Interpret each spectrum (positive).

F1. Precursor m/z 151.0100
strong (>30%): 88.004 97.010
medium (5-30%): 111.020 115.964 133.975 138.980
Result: Not annotated. Retention time: 444 s.

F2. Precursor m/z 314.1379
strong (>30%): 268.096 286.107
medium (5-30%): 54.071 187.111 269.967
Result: [M+H]+ of C18H19NO4: Coumarin 314, CCOC(=O)c1cc2cc3c4c(c2oc1=O)CCCN4CCC3. Class: Coumarins and derivatives. (p = 0.96). Retention time: 511 s.
Annotated peaks: 286.107 = C16H16NO4+; 268.096 = C16H14NO3+; 187.111 = C13H15O+
Ranked candidates for C18H19NO4 [M+H]+: Coumarin 314, CCOC(=O)c1cc2cc3c4c(c2oc1=O)CCCN4CCC3, p=96%; none of these, p=4%

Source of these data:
Mass spectrometer: Q Exactive
Preparation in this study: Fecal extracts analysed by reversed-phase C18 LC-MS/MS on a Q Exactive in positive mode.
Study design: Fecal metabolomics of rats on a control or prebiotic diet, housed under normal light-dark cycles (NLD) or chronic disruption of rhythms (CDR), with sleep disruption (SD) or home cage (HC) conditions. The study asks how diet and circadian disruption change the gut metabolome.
Run type: standard
Title: ONR Primary - Rat - fecal
MassIVE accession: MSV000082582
